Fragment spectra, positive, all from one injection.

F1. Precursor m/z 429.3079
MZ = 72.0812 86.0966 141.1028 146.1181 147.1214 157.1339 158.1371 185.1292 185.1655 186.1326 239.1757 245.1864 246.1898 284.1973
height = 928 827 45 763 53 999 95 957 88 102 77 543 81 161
ion = [C4H10N+] [C5H12N+] [C7H13N2O+] [C7H16NO2+] - [C8H17N2O+] - [C9H17N2O2+] [C10H21N2O+] - [C13H23N2O2+] [C12H25N2O3+] - [C14H26N3O3+]
Result: C21H41N4O5+; most likely C21H40N4O5 as [M+H]+. No structure assigned. Class: Polypeptides. tR 3.0 min.

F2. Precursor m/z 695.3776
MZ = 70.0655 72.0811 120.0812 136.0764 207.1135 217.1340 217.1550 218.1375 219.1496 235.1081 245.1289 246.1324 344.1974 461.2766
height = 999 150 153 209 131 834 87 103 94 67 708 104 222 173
ion = [C4H8N+] [C4H10N+] [C8H10N+] [C8H10NO+] [C11H15N2O2+] [C13H17N2O+] [C10H21N2O3+] - [C13H19N2O+] [C12H15N2O3+] [C14H17N2O2+] - [C19H26N3O3+] [C24H37N4O5+]
Result: C36H51N6O8+; most likely C36H50N6O8 as [M+H]+. No structure assigned. Class: Polypeptides. tR 3.0 min.
Candidates for C36H50N6O8 [M+H]+, with the chance of each: CC(NC(=O)C(N)Cc1ccc(O)cc1)C(=O)N1CCCC1C(=O)NC(Cc1ccccc1)C(=O)NC(C(=O)NC(C(=O)O)C(C)C)C(C)C (in silico): 0.23; something else: 0.77

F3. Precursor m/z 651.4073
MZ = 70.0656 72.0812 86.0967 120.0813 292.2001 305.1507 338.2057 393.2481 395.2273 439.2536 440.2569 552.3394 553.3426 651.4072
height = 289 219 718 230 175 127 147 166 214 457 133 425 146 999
ion = [C4H8N+] [C4H10N+] [C5H12N+] [C8H10N+] [C14H27N3NaO2+] - - - - - - - - [precursor]
Result: C30H56N6NaO8+; most likely C30H56N6O8 as [M+Na]+. No structure assigned. This ion alone may not settle the call. tR 3.0 min.

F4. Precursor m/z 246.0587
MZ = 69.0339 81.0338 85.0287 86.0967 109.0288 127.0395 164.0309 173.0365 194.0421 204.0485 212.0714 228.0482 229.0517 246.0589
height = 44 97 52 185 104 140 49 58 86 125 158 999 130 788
ion = [C4H5O+] [C5H5O+] [C4H5O2+] - [C6H5O2+] - - - - [C11H10NOS+ (loss of C2H2O)] [C13H10NO2+ (loss of H2S)] [C13H10NOS+ (loss of H2O)] - [precursor]
Result: C13H12NO2S+; most likely C13H11NO2S as [M+H]+. No structure assigned. tR 3.3 min.

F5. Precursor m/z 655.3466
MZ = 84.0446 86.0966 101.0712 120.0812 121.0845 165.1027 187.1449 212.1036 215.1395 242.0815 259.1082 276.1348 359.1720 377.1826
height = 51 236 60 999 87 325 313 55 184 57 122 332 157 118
ion = [C4H6NO+] [C5H12N+] [C4H9N2O+] [C8H10N+] - [C9H13N2O+] [C9H19N2O2+] [C9H14N3O3+] [C10H19N2O3+] [C14H12NO3+] [C14H15N2O3+] [C14H18N3O3+] - [C18H25N4O5+]
Result: C33H47N6O8+; most likely C33H46N6O8 as [M+H]+. No structure assigned. Class: Carboxylic acids and derivatives. tR 3.0 min.

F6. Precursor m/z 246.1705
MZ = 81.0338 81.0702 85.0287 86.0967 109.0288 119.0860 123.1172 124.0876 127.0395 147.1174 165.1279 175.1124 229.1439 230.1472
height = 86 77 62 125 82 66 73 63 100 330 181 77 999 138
ion = [C5H5O+] [C6H9+] [C4H5O2+] - [C6H5O2+] [C9H11+] [C9H15+] - [C6H7O3+] [C11H15+ (loss of CH9NO4)] [C11H17O+ (loss of CH7NO3)] [C12H15O+ (loss of H9NO3)] [C12H21O4+ (loss of NH3)] -
Result: Composition C12H24NO4+; not identified further. tR 3.5 min.

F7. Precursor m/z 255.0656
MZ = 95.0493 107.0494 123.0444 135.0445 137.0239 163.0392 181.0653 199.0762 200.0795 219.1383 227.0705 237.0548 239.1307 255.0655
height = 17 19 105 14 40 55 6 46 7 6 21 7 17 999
ion = - [C7H7O+] [C7H7O2+] [C8H7O2+] [C7H5O3+] [C9H7O3+ (loss of C6H4O)] [C13H9O+ (loss of C2H2O3)] [C13H11O2+ (loss of C2O2)] - - [C14H11O3+ (loss of CO)] [C15H9O3+ (loss of H2O)] - [precursor]
Result: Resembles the [M+H]+ spectrum of Dihydrodaidzein (O=C1c2ccc(O)cc2OCC1c1ccc(O)cc1, m/z 257.0808); the precursor differs by -H2. Formula C15H10O4, [M+H]+. The scaffold is a hypothesis. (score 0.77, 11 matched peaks). tR 3.1 min.

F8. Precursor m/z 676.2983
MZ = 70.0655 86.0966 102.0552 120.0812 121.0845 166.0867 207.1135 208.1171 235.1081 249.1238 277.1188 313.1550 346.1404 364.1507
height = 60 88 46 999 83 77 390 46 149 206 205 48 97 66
ion = [C4H8N+] [C5H12N+] [C4H8NO2+] [C8H10N+] - [C9H12NO2+] [C11H15N2O2+] - [C12H15N2O3+] [C13H17N2O3+] [C14H17N2O4+] [C18H21N2O3+] [C17H20N3O5+] [C17H22N3O6+]
Result: C35H42N5O9+; most likely C35H41N5O9 as [M+H]+. No structure assigned. Class: Carboxylic acids and derivatives. tR 3.1 min.
Candidates for C35H41N5O9 [M+H]+, with the chance of each: NC(Cc1ccccc1)C(=O)NC(CCC(=O)O)C(=O)NC(CO)C(=O)NC(Cc1ccccc1)C(=O)NC(Cc1ccccc1)C(=O)O (in silico): 0.19; NC(CO)C(=O)NC(Cc1ccccc1)C(=O)NC(CCC(=O)O)C(=O)NC(Cc1ccccc1)C(=O)NC(Cc1ccccc1)C(=O)O (in silico): 0.03; something else: 0.78

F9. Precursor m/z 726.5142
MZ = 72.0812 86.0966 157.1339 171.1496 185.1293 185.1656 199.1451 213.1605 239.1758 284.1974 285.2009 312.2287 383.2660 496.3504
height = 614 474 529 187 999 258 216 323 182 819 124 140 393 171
ion = [C4H10N+] [C5H12N+] [C8H17N2O+] [C9H19N2O+] [C9H17N2O2+] [C10H21N2O+] [C10H19N2O2+] [C11H21N2O2+] [C13H23N2O2+] [C14H26N3O3+] - [C16H30N3O3+] - [C25H46N5O5+]
Result: C36H68N7O8+; most likely C36H67N7O8 as [M+H]+. No structure assigned. Class: Carboxylic acids and derivatives. tR 3.4 min.

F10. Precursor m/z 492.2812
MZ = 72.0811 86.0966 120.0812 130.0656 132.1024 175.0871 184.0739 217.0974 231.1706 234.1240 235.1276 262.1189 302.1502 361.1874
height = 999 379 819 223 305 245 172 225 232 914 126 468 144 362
ion = [C4H10N+] [C5H12N+] [C8H10N+] [C9H8N+] [C6H14NO2+] [C10H11N2O+] - [C12H13N2O2+] [C11H23N2O3+] [C12H16N3O2+] - [C13H16N3O3+] [C16H20N3O3+] [C18H25N4O4+]
Result: C24H38N5O6+; most likely C24H37N5O6 as [M+H]+. No structure assigned. Class: Polypeptides. tR 2.9 min.
Candidates for C24H37N5O6 [M+H]+, with the chance of each: CC(C)CC(NC(=O)C(NC(=O)C(Cc1ccccc1)NC(=O)C(N)CC(N)=O)C(C)C)C(=O)O (in silico): 0.13; CCC(C)C(NC(=O)C(NC(=O)C(Cc1ccccc1)NC(=O)C(N)CC(N)=O)C(C)C)C(=O)O (in silico): 0.05; something else: 0.82

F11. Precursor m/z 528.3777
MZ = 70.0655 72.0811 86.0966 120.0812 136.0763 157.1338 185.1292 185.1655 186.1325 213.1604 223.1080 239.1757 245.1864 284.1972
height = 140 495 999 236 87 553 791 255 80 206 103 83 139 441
ion = [C4H8N+] [C4H10N+] [C5H12N+] [C8H10N+] [C8H10NO+] [C8H17N2O+] [C9H17N2O2+] [C10H21N2O+] - [C11H21N2O2+] [C11H15N2O3+] [C13H23N2O2+] [C12H25N2O3+] [C14H26N3O3+]
Result: C26H50N5O6+; most likely C26H49N5O6 as [M+H]+. No structure assigned. Class: Carboxylic acids and derivatives. tR 2.9 min.

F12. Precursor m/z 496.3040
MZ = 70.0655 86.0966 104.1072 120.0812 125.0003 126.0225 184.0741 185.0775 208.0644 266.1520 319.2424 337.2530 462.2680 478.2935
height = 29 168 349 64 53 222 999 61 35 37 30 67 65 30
ion = - [C5H12N+] [C5H14NO+] [C8H10N+] [C2H6O4P+] - [C5H15NO4P+] - - - - - - -
Result: C23H47NO8P+; most likely C23H46NO8P as [M+H]+. No structure assigned. tR 3.1 min.

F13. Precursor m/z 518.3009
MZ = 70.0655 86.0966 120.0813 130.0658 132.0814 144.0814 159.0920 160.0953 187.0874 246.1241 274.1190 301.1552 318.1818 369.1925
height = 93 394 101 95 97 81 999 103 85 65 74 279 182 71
ion = [C4H8N+] [C5H12N+] [C8H10N+] [C9H8N+] [C9H10N+] [C10H10N+] [C10H11N2+] - [C11H11N2O+] [C13H16N3O2+] [C14H16N3O3+] [C17H21N2O3+] [C17H24N3O3+] [C20H25N4O3+]
Result: C26H40N5O6+; most likely C26H39N5O6 as [M+H]+. No structure assigned. tR 3.0 min.

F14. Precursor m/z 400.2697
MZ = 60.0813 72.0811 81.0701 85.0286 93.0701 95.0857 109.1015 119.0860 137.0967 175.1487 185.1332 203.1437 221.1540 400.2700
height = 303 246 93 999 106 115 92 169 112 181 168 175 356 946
ion = [C3H10N+] [C4H10N+] [C6H9+] [C4H5O2+] [C7H9+] [C7H11+] [C8H13+] [C9H11+] [C9H13O+] [C13H19+] [C14H17+] [C14H19O+] [C14H21O2+] [precursor]
Result: CAR 14:2;O2, C21H37NO6, [M+H]+; acylcarnitine by its class-specific fragments. tR 3.6 min.

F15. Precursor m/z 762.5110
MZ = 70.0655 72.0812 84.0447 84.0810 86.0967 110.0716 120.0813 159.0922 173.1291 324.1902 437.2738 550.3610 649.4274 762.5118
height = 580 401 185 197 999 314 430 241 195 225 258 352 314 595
ion = [C4H8N+] [C4H10N+] [C4H6NO+] [C5H10N+] [C5H12N+] [C5H8N3+] [C8H10N+] [C10H11N2+] [C8H17N2O2+] [C14H27N3NaO4+] - - [C31H58N6NaO7+] [precursor]
Result: C37H69N7NaO8+; most likely C37H69N7O8 as [M+Na]+. No structure assigned. tR 3.6 min.

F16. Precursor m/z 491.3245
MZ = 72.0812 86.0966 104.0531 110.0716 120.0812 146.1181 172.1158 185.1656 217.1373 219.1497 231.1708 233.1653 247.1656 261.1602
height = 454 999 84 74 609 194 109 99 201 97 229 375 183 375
ion = [C4H10N+] [C5H12N+] - [C5H8N3+] [C8H10N+] [C7H16NO2+] - [C10H21N2O+] - [C13H19N2O+] [C11H23N2O3+] [C14H21N2O+] [C11H23N2O4+] [C15H21N2O2+]
Result: C26H43N4O5+; most likely C26H42N4O5 as [M+H]+. No structure assigned. tR 3.0 min.

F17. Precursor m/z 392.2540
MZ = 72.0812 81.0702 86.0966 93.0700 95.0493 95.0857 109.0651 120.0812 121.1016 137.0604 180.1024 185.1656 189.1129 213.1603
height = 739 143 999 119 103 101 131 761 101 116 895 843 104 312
ion = [C4H10N+] [C6H9+] [C5H12N+] [C7H9+] [C6H7O+] [C7H11+] [C7H9O+] [C8H10N+] [C9H13+] [C8H9O2+] [C10H14NO2+] [C10H21N2O+] [C9H17O4+] [C11H21N2O2+]
Result: C21H34N3O4+; most likely C21H33N3O4 as [M+H]+. No structure assigned. Class: Polypeptides. tR 3.1 min.

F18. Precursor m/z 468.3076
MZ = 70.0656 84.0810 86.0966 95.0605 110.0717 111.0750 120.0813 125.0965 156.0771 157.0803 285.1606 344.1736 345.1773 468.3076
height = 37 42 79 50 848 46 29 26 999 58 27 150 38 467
ion = - [C5H10N+] [C5H12N+] [C5H7N2+] [C5H8N3+] - - - [C6H10N3O2+] - - - - [precursor]
Result: C24H42N3O6+; most likely C24H41N3O6 as [M+H]+. No structure assigned. Class: Carboxylic acids and derivatives. tR 3.0 min.

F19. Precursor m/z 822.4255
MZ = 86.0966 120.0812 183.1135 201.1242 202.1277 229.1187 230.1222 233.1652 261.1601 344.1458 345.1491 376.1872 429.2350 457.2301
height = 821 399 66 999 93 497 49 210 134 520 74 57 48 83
ion = [C5H12N+] [C8H10N+] [C9H15N2O2+] [C9H17N2O3+] - [C10H17N2O4+] - [C14H21N2O+] [C15H21N2O2+] - - [C19H26N3O5+] - -
Result: C38H60N7O13+; most likely C38H59N7O13 as [M+H]+. No structure assigned. Class: Polypeptides. tR 3.2 min.

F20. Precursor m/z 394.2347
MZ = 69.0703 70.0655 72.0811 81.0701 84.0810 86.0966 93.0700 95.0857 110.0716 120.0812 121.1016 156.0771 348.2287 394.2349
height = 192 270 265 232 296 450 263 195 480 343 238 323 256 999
ion = [C5H9+] [C4H8N+] [C4H10N+] [C6H9+] [C5H10N+] [C5H12N+] [C7H9+] [C7H11+] [C5H8N3+] [C8H10N+] [C9H13+] [C6H10N3O2+] [C19H30N3O3+ (loss of CH2O2)] [precursor]
Result: Best formula C20H31N3O5 as [M+H]+; not identified further. tR 3.0 min.

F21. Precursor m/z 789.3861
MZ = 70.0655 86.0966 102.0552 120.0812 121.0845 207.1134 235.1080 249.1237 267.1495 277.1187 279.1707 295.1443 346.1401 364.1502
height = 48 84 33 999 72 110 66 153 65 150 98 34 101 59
ion = [C4H8N+] [C5H12N+] - [C8H10N+] - [C11H15N2O2+] [C12H15N2O3+] [C13H17N2O3+] [C17H19N2O+] [C14H17N2O4+] [C15H23N2O3+] - [C17H20N3O5+] -
Result: Composition C41H53N6O10+; not identified further. Class: Carboxylic acids and derivatives. tR 3.5 min.

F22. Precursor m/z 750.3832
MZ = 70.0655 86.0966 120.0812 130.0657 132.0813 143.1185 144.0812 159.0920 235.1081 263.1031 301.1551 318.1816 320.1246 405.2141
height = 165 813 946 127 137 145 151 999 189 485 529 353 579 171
ion = [C4H8N+] [C5H12N+] [C8H10N+] [C9H8N+] [C9H10N+] [C7H15N2O+] [C10H10N+] [C10H11N2+] [C12H15N2O3+] [C13H15N2O4+] [C17H21N2O3+] [C17H24N3O3+] [C15H18N3O5+] -
Result: C38H52N7O9+; most likely C38H51N7O9 as [M+H]+. No structure assigned. Class: Polypeptides. tR 3.5 min.

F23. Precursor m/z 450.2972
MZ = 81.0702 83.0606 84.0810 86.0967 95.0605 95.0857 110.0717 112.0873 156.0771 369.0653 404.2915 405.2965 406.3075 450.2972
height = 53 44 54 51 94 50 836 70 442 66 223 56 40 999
ion = [C6H9+] [C4H7N2+] - - [C5H7N2+] [C7H11+] [C5H8N3+] [C5H10N3+] [C6H10N3O2+] - [C23H38N3O3+ (loss of CH2O2)] - - [precursor]
Result: Level 3: related to FA 18:2 amide of histidine, with +O2 (+31.9898 Da). Formula C24H39N3O5, [M+H]+. Treat the relationship as a lead only. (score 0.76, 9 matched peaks). tR 3.3 min.

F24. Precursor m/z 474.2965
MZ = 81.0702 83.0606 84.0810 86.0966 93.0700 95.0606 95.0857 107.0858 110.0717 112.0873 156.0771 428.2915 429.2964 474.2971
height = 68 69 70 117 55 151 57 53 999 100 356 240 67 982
ion = [C6H9+] [C4H7N2+] [C5H10N+] [C5H12N+] [C7H9+] [C5H7N2+] [C7H11+] [C8H11+] [C5H8N3+] [C5H10N3+] [C6H10N3O2+] [C25H38N3O3+ (loss of CH2O2)] - [precursor]
Result: Composition C26H40N3O5+; not identified further. tR 3.4 min.

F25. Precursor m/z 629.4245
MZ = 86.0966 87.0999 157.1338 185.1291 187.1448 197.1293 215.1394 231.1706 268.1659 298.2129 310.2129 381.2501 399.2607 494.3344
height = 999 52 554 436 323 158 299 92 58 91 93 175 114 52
ion = [C5H12N+] - [C8H17N2O+] [C9H17N2O2+] [C9H19N2O2+] [C10H17N2O2+] [C10H19N2O3+] [C11H23N2O3+] [C13H22N3O3+] [C15H28N3O3+] [C16H28N3O3+] - [C19H35N4O5+] [C25H44N5O5+]
Result: C30H57N6O8+; most likely C30H56N6O8 as [M+H]+. No structure assigned. tR 3.0 min.

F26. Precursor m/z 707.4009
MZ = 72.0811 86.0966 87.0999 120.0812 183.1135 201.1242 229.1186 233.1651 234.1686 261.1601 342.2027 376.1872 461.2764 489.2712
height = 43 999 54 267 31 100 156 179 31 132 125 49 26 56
ion = [C4H10N+] [C5H12N+] - [C8H10N+] - [C9H17N2O3+] [C10H17N2O4+] [C14H21N2O+] - [C15H21N2O2+] [C16H28N3O5+] [C19H26N3O5+] - -
Result: C34H55N6O10+; most likely C34H54N6O10 as [M+H]+. No structure assigned. tR 3.1 min.

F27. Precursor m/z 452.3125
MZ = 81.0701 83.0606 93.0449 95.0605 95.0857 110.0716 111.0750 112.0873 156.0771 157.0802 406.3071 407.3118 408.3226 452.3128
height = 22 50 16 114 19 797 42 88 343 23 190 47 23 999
ion = - [C4H7N2+] - [C5H7N2+] - [C5H8N3+] - [C5H10N3+] [C6H10N3O2+] - [C23H40N3O3+ (loss of CH2O2)] - - [precursor]
Result: C24H42N3O5+; most likely C24H41N3O5 as [M+H]+. No structure assigned. Class: Carboxylic acids and derivatives. tR 3.4 min.
Candidates for C24H41N3O5 [M+H]+, with the chance of each: O=C(O)CCCCCCCCCCCCCCCCC(=O)NC(Cc1cnc[nH]1)C(=O)O (in silico): 0.09; O=C(CCCCCCCC1OC1CCCCCCCCO)NC(Cc1cnc[nH]1)C(=O)O (in silico): 0.05; something else: 0.86

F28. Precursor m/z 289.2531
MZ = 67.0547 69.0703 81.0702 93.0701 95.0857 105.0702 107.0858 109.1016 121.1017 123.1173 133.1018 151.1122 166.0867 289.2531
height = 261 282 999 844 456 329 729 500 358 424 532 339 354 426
ion = [C5H7+] [C5H9+] [C6H9+] [C7H9+] [C7H11+] [C8H9+] [C8H11+] [C8H13+] [C9H13+] [C9H15+] [C10H13+] [C10H15O+] - [precursor]
Result: Formula only (level 4): ion C20H33O+; adduct uncertain. tR 3.2 min.

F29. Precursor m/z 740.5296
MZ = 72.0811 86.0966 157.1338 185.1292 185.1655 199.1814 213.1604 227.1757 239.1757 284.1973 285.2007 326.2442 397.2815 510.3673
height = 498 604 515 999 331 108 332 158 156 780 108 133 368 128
ion = [C4H10N+] [C5H12N+] [C8H17N2O+] [C9H17N2O2+] [C10H21N2O+] [C11H23N2O+] [C11H21N2O2+] [C12H23N2O2+] [C13H23N2O2+] [C14H26N3O3+] - [C17H32N3O3+] - [C26H48N5O5+]
Result: C37H70N7O8+; most likely C37H69N7O8 as [M+H]+. No structure assigned. Class: Carboxylic acids and derivatives. tR 3.5 min.

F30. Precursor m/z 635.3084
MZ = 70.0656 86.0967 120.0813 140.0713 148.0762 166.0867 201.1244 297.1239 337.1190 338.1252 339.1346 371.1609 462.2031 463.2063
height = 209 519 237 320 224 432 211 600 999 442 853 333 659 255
ion = [C4H8N+] [C5H12N+] [C8H10N+] [C7H10NO2+] [C9H10NO+] [C9H12NO2+] [C9H17N2O3+] [C17H17N2O3+] [C19H17N2O4+] - [C19H19N2O4+] [C20H23N2O5+] [C26H28N3O5+] -
Result: C34H43N4O8+; most likely C34H42N4O8 as [M+H]+. No structure assigned. Class: Tetrapyrroles and derivatives. tR 3.4 min.
Candidates for C34H42N4O8 [M+H]+, with the chance of each: CCC1=C(C)C(Cc2[nH]c(C3c4[nH]c(CC5NC(=O)C(C)=C5CCO)c(C)c4C(=O)C3C(=O)OC)c(CCC(=O)O)c2C)NC1=O (in silico): 0.12; something else: 0.88

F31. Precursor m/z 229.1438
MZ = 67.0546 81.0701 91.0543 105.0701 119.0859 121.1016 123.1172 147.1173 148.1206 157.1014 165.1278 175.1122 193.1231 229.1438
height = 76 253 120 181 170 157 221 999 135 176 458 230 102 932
ion = [C5H7+] [C6H9+] [C7H7+] [C8H9+] [C9H11+] [C9H13+] [C9H15+] [C11H15+ (loss of CH6O4)] - [C12H13+ (loss of H8O4)] [C11H17O+ (loss of CH2O2 + H2O)] [C12H15O+ (loss of 3 H2O)] [C12H17O2+ (loss of 2 H2O)] [precursor]
Result: Composition C12H21O4+; not identified further. tR 2.8 min.

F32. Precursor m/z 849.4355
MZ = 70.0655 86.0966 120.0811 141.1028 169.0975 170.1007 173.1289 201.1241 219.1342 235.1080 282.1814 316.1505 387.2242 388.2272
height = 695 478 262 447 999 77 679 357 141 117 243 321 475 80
ion = [C4H8N+] [C5H12N+] [C8H10N+] [C7H13N2O+] [C8H13N2O2+] - [C8H17N2O2+] [C9H17N2O3+] [C9H19N2O4+] [C12H15N2O3+] [C14H24N3O3+] [C13H22N3O6+] - -
Result: Composition C39H61N8O13+; not identified further. Class: Polypeptides. tR 2.9 min.

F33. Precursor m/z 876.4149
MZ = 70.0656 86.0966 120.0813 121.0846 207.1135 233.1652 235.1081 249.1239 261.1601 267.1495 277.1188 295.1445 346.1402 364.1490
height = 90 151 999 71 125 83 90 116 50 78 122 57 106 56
ion = [C4H8N+] [C5H12N+] [C8H10N+] - [C11H15N2O2+] [C14H21N2O+] [C12H15N2O3+] [C13H17N2O3+] [C15H21N2O2+] [C17H19N2O+] [C14H17N2O4+] [C18H19N2O2+] [C17H20N3O5+] -
Result: Composition C44H58N7O12+; not identified further. tR 3.2 min.

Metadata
Source: Mus musculus
Mass spectrometer: Q-Exactive
Study design: Fecal metabolomes of atherosclerosis-prone knockout mice on a high-fat diet were followed over time. Mice were exposed to intermittent hypoxia and hypercapnia (a model of sleep apnea) or room air to find gut metabolites predicting exposure.
Preparation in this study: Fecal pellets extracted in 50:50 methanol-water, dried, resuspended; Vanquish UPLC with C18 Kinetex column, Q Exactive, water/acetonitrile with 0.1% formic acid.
Material: feces
Dataset: assorted dataset
Tags: hypoxia atherosclerosis sleep apnea
